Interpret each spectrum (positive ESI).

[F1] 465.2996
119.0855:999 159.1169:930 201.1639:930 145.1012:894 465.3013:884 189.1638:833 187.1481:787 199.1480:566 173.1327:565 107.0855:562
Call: The ion is C30H41O4+. Eluted at 4.1 min.
Assigned peaks: 107.0855 = C8H11+ | 119.0855 = C9H11+ | 159.1169 = C12H15+ | 173.1327 = C13H17+ | 187.1481 = C14H19+ | 189.1638 = C14H21+ | 199.1480 = C15H19+ | 201.1639 = C15H21+ | 465.3013 = C30H41O4+ precursor

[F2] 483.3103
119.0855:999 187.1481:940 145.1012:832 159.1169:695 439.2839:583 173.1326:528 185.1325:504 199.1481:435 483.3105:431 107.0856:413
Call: The ion is C30H43O5+. Eluted at 4.1 min.
Assigned peaks: 107.0856 = C8H11+ | 119.0855 = C9H11+ | 159.1169 = C12H15+ | 173.1326 = C13H17+ | 185.1325 = C14H17+ | 187.1481 = C14H19+ | 199.1481 = C15H19+ | 439.2839 = C28H39O4+ | 483.3105 = C30H43O5+ precursor

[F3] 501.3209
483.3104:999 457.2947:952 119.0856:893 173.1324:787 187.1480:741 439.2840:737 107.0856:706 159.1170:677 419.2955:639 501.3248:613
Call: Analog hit: 9-acetyl-17-hydroxy-10,14-dimethyl-20-oxahexacyclo[11.9.0.0<2,10>.0<4,9>.0<14, 19>.0<19,21>]docosane | CC(=O)C12CCCCC1CC1C3CC4OC45CC(O)CCC5(C)C3CCC12C | [M+H-H2O]+ | delta +132.0423 | +C5H8O4. That gives C30H45O6+. Treat the relationship as a lead only. Eluted at 4.2 min.
Assigned peaks: 107.0856 = C8H11+ | 119.0856 = C9H11+ | 159.1170 = C12H15+ | 173.1324 = C13H17+ | 187.1480 = C14H19+ | 439.2840 = C28H39O4+ | 457.2947 = C28H41O5+ | 483.3104 = C30H43O5+ | 501.3248 = C30H45O6+ precursor

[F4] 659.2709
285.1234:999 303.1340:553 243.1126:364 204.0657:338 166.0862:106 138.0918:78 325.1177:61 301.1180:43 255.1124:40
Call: The ion is C35H39N4O9+. Likely class: Tetrapyrroles and derivatives. Eluted at 4.2 min.
Assigned peaks: 138.0918 = C8H12NO+ | 166.0862 = C9H12NO2+ | 204.0657 = C11H10NO3+ | 243.1126 = C14H15N2O2+ | 255.1124 = C15H15N2O2+ | 285.1234 = C16H17N2O3+ | 301.1180 = C16H17N2O4+ | 303.1340 = C16H19N2O4+ | 325.1177 = C18H17N2O4+

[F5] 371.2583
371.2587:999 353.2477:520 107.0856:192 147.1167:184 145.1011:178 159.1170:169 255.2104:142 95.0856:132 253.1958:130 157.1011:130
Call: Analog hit: cholic acid | CC(CCC(=O)O)C1CCC2C3C(O)CC4CC(O)CCC4(C)C3CC(O)C12C | [M+H-2H2O]+ | delta -2.0157 | -H2. That gives C24H35O3+. The scaffold is a hypothesis. Eluted at 4.3 min.
Assigned peaks: 95.0856 = C7H11+ | 107.0856 = C8H11+ | 157.1011 = C12H13+ | 159.1170 = C12H15+ | 253.1958 = C19H25+ | 255.2104 = C19H27+ | 353.2477 = C24H33O2+ | 371.2587 = C24H35O3+ precursor

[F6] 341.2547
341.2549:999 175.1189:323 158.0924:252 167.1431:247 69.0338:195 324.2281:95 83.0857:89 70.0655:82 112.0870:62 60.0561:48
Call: Tentative: FA 11:1 amide of arginine (C17H32N4O3, [M+H]+). Double-bond position and branching are not determined. Compound class: N-acyl amide. Eluted at 4.3 min.
Assigned peaks: 83.0857 = C6H11+ | 112.0870 = C5H10N3+ | 158.0924 = C6H12N3O2+ | 167.1431 = C11H19O+ | 175.1189 = C6H15N4O2+ | 324.2281 = C17H30N3O3+ | 341.2549 = C17H33N4O3+ precursor

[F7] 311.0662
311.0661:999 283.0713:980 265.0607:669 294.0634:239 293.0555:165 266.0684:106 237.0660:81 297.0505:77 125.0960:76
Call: Ion C16H11N2O5+, likely [M+H]+ of C16H10N2O5; structure open. Eluted at 4.4 min.
Assigned peaks: 237.0660 = C14H9N2O2+ | 265.0607 = C15H9N2O3+ | 266.0684 = C15H10N2O3+• | 283.0713 = C15H11N2O4+ | 293.0555 = C16H9N2O4+ | 294.0634 = C16H10N2O4+• | 297.0505 = C15H9N2O5+ | 311.0661 = C16H11N2O5+ precursor

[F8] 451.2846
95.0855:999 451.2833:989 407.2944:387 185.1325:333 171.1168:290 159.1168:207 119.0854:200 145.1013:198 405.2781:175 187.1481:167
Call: The ion is C29H39O4+. Eluted at 4.4 min.
Assigned peaks: 95.0855 = C7H11+ | 119.0854 = C9H11+ | 159.1168 = C12H15+ | 171.1168 = C13H15+ | 185.1325 = C14H17+ | 187.1481 = C14H19+ | 405.2781 = C28H37O2+ | 407.2944 = C28H39O2+ | 451.2833 = C29H39O4+ precursor

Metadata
Source given for the study: environmental samples
Acquired on: Q Exactive
Preparation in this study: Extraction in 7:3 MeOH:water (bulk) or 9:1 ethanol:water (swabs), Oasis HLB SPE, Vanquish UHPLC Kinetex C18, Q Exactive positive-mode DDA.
Method: C18 reversed-phase, positive mode, Q Exactive DDA
Study: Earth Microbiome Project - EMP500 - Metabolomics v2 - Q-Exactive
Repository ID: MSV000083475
